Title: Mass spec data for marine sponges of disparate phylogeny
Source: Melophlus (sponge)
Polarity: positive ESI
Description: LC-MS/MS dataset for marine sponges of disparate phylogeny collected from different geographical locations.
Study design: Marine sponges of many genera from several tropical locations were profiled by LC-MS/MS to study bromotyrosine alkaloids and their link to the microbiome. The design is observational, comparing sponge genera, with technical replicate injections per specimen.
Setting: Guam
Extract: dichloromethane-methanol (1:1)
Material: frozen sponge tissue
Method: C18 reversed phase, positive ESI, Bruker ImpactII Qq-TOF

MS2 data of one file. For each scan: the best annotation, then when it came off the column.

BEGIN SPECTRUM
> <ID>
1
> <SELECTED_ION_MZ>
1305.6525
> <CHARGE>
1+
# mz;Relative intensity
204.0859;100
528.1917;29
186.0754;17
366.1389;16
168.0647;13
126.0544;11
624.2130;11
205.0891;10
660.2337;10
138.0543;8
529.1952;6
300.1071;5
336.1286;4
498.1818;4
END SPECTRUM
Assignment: Composition C62H101N2O27+; not identified further. RT 7.35 min.
Annotated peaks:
- 366.1389 = C14H24NO10+
- 336.1286 = C13H22NO9+
- 300.1071 = C13H18NO7+
- 204.0859 = C8H14NO5+
- 186.0754 = C8H12NO4+
- 168.0647 = C8H10NO3+
- 138.0543 = C7H8NO2+
- 126.0544 = C6H8NO2+

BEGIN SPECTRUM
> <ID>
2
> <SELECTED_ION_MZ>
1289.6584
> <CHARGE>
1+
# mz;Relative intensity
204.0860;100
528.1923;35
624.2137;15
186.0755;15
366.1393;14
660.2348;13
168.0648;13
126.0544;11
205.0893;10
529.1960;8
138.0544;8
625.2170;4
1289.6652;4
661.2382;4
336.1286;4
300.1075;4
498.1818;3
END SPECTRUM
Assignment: Putatively Sarasinoside A1 (C62H100N2O26, [M+H]+): O=C(C=C(C)C)CC(C)C1CCC2C3=C(CCC21C)C1(C)CCC(OC2OCC(OC4OC(CO)C(O)C(O)C4NC(C)=O)C(O)C2OC2OC(COC4OC(CO)C(O)C(O)C4OC4OC(CO)C(O)C(O)C4O)C(O)C(O)C2NC(C)=O)C(C)(C)C1CC3 A positional isomer or stereoisomer could give the same spectrum. RT 7.89 min.
Annotated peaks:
- 1289.6652 = C62H101N2O26+ (precursor)
- 366.1393 = C14H24NO10+
- 336.1286 = C13H22NO9+
- 300.1075 = C13H18NO7+
- 204.0860 = C8H14NO5+
- 186.0755 = C8H12NO4+
- 168.0648 = C8H10NO3+
- 138.0544 = C7H8NO2+
- 126.0544 = C6H8NO2+

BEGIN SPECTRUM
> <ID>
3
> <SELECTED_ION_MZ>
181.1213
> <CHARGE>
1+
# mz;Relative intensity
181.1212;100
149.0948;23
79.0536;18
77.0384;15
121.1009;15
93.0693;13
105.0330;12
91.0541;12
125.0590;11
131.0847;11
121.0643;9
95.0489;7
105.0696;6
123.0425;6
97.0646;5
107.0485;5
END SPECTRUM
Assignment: Composition C11H17O2+; not identified further. RT 8.51 min.
Annotated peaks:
- 181.1212 = C11H17O2+ (precursor)
- 149.0948 = C10H13O+ loss of CH4O
- 131.0847 = C10H11+ loss of CH6O2
- 125.0590 = C7H9O2+ loss of C4H8
- 121.1009 = C9H13+ loss of C2H4O2
- 121.0643 = C8H9O+ loss of C3H8O
- 107.0485 = C7H7O+ loss of C4H10O
- 105.0696 = C8H9+ loss of C3H8O2
- 97.0646 = C6H9O+ loss of C5H8O
- 95.0489 = C6H7O+ loss of C5H10O
- 93.0693 = C7H9+ loss of C4H8O2
- 91.0541 = C7H7+ loss of C4H10O2
- 79.0536 = C6H7+ loss of C5H10O2
- 77.0384 = C6H5+ loss of C5H12O2

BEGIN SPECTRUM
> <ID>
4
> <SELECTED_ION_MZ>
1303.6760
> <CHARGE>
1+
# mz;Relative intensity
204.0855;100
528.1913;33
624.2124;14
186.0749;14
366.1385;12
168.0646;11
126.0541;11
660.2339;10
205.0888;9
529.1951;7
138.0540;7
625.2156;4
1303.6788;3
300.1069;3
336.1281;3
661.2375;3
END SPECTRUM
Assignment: Level 3: related to the [M+H]+ ion of Sarasinoside G, CC(=O)NC1C(OC2COC(OC3CCC4(C)C5=CCC6(C)C(C(C)CC(=O)C=C(C)C)CCC6(C)C5CCC4C3(C)C)C(OC3OC(COC4OCC(O)C(O)C4OC4OC(CO)C(O)C(O)C4O)C(O)C(O)C3NC(C)=O)C2O)OC(CO)C(O)C1O, with +CH2O (+30.0106 Da). Likely C63H102N2O26, observed as [M+H]+. RT 8.38 min.
Annotated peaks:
- 1303.6788 = C63H103N2O26+ (precursor)
- 366.1385 = C14H24NO10+
- 336.1281 = C13H22NO9+
- 300.1069 = C13H18NO7+
- 204.0855 = C8H14NO5+
- 186.0749 = C8H12NO4+
- 168.0646 = C8H10NO3+
- 138.0540 = C7H8NO2+
- 126.0541 = C6H8NO2+

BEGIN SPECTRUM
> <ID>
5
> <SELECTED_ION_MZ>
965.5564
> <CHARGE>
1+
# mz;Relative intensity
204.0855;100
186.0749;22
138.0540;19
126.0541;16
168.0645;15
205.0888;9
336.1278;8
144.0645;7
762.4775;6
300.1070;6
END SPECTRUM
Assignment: Sarasinoside N, C50H80N2O16, [M+H]+, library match (level 2). SMILES CC(=O)NC1C(OC2COC(OC3CCC4(C)C5=C(CCC4C3(C)C)C3CCC(C(C)CC(=O)C=C(C)C)C3(C)CC5)C(OC3OC(CO)C(O)C(O)C3NC(C)=O)C2O)OC(CO)C(O)C1O Isomers are not excluded. RT 8.52 min.
Annotated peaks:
- 762.4775 = C42H68NO11+
- 336.1278 = C13H22NO9+
- 300.1070 = C13H18NO7+
- 204.0855 = C8H14NO5+
- 186.0749 = C8H12NO4+
- 168.0645 = C8H10NO3+
- 144.0645 = C6H10NO3+
- 138.0540 = C7H8NO2+
- 126.0541 = C6H8NO2+

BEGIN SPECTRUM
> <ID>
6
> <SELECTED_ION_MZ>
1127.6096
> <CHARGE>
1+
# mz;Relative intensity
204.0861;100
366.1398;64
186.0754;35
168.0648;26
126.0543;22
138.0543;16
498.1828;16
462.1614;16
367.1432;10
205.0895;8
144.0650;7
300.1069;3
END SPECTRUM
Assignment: Level 3: related to the [M]+ ion of Sarasinoside C1, CC(=O)NC1C(OC2C(OC3CCC4(C)C5=C(CCC4C3(C)C)C3CCC(C(C)CC(=O)C=C(C)C)C3(C)CC5)OCC(OC3OC(CO)C(O)C(O)C3[NH2+]C(C)=O)C2O)OC(COC2OCC(O)C(O)C2O)C(O)C1O, with +CH2O (+30.0106 Da). That gives C56H91N2O21+. RT 8.09 min.
Annotated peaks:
- 462.1614 = C19H28NO12+
- 366.1398 = C14H24NO10+
- 300.1069 = C13H18NO7+
- 204.0861 = C8H14NO5+
- 186.0754 = C8H12NO4+
- 168.0648 = C8H10NO3+
- 144.0650 = C6H10NO3+
- 138.0543 = C7H8NO2+
- 126.0543 = C6H8NO2+

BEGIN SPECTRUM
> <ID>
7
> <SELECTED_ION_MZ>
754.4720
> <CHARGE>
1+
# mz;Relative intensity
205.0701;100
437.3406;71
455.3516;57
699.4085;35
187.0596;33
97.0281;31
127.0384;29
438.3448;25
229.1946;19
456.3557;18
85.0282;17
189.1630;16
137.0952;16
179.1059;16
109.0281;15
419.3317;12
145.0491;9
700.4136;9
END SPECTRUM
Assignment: Ion C40H68NO12+, likely [M+NH4]+ of C40H64O12; structure open. RT 7.75 min.
Annotated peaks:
- 455.3516 = C30H47O3+
- 437.3406 = C30H45O2+
- 229.1946 = C17H25+
- 205.0701 = C8H13O6+
- 189.1630 = C14H21+
- 187.0596 = C8H11O5+
- 179.1059 = C11H15O2+
- 145.0491 = C6H9O4+
- 137.0952 = C9H13O+
- 127.0384 = C6H7O3+
- 109.0281 = C6H5O2+
- 97.0281 = C5H5O2+
- 85.0282 = C4H5O2+

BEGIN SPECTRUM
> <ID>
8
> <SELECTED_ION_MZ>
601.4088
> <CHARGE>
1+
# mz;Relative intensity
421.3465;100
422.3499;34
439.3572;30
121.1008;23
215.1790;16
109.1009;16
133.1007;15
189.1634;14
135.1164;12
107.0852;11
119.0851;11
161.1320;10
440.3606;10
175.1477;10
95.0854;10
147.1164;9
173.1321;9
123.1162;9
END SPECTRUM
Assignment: Composition C36H57O7+; not identified further. RT 8.20 min.
Annotated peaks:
- 439.3572 = C30H47O2+ loss of C6H10O5
- 421.3465 = C30H45O+ loss of C6H12O6
- 215.1790 = C16H23+
- 189.1634 = C14H21+
- 175.1477 = C13H19+
- 173.1321 = C13H17+
- 161.1320 = C12H17+
- 147.1164 = C11H15+
- 135.1164 = C10H15+
- 133.1007 = C10H13+
- 123.1162 = C9H15+
- 121.1008 = C9H13+
- 119.0851 = C9H11+
- 109.1009 = C8H13+
- 107.0852 = C8H11+
- 95.0854 = C7H11+

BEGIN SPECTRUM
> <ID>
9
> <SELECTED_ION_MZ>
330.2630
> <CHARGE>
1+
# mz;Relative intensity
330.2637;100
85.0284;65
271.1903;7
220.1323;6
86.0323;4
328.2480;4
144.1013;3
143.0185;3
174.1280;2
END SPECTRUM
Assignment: CAR 11:0, C18H35NO4, [M+H]+; acylcarnitine by its class-specific fragments. RT 7.72 min.
Annotated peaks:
- 330.2637 = C18H36NO4+ (precursor)
- 271.1903 = C15H27O4+ loss of C3H9N
- 144.1013 = C7H14NO2+ loss of C11H22O2
- 85.0284 = C4H5O2+

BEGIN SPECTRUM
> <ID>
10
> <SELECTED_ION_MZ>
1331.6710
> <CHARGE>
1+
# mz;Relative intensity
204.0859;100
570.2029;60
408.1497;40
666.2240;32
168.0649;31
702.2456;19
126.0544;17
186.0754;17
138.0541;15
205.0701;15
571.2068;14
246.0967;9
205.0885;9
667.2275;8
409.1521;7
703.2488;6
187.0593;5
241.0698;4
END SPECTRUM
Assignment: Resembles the [M+H]+ spectrum of Sarasinoside A1 (CC(=O)NC1C(OC2COC(OC3CCC4(C)C5=C(CCC4C3(C)C)C3CCC(C(C)CC(=O)C=C(C)C)C3(C)CC5)C(OC3OC(COC4OC(CO)C(O)C(O)C4OC4OC(CO)C(O)C(O)C4O)C(O)C(O)C3NC(C)=O)C2O)OC(CO)C(O)C1O, m/z 1289.6637); the precursor differs by +C2H2O. Likely C64H102N2O27, observed as [M+H]+. RT 8.26 min.
Annotated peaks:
- 408.1497 = C16H26NO11+
- 246.0967 = C10H16NO6+
- 241.0698 = C11H13O6+
- 205.0701 = C8H13O6+
- 204.0859 = C8H14NO5+
- 187.0593 = C8H11O5+
- 186.0754 = C8H12NO4+
- 168.0649 = C8H10NO3+
- 138.0541 = C7H8NO2+
- 126.0544 = C6H8NO2+

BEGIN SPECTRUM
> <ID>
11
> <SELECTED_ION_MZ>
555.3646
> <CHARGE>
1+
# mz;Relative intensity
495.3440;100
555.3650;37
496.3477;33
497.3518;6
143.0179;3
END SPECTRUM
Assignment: Ion C32H52NaO6+, likely [M+Na]+ of C32H52O6; structure open. RT 8.33 min.
Annotated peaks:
- 555.3650 = C32H52NaO6+ (precursor)
- 495.3440 = C30H48NaO4+ loss of C2H4O2

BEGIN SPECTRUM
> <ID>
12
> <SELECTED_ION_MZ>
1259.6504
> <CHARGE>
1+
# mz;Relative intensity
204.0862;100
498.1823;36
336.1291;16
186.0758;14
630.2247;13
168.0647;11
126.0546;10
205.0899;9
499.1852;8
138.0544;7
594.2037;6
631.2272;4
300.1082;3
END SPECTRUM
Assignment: C61H98N2O25, seen as [M+H]+. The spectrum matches Sarasinoside B1, CC(=O)NC1C(OC2COC(OC3CCC4(C)C5=C(CCC4C3(C)C)C3CCC(C(C)CC(=O)C=C(C)C)C3(C)CC5)C(OC3OC(COC4OCC(O)C(O)C4OC4OC(CO)C(O)C(O)C4O)C(O)C(O)C3NC(C)=O)C2O)OC(CO)C(O)C1O (MSI level 2). No standard was run, so an isomer is possible. RT 8.15 min.
Annotated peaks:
- 336.1291 = C13H22NO9+
- 300.1082 = C13H18NO7+
- 204.0862 = C8H14NO5+
- 186.0758 = C8H12NO4+
- 168.0647 = C8H10NO3+
- 138.0544 = C7H8NO2+
- 126.0546 = C6H8NO2+

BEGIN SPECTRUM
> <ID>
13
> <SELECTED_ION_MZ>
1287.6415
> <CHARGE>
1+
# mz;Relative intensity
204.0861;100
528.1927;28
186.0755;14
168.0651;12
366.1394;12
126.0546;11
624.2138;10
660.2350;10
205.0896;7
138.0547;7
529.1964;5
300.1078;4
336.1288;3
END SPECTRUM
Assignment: Composition C62H99N2O26+; not identified further. RT 7.33 min.
Annotated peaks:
- 366.1394 = C14H24NO10+
- 204.0861 = C8H14NO5+
- 186.0755 = C8H12NO4+
- 168.0651 = C8H10NO3+
- 138.0547 = C7H8NO2+
- 126.0546 = C6H8NO2+
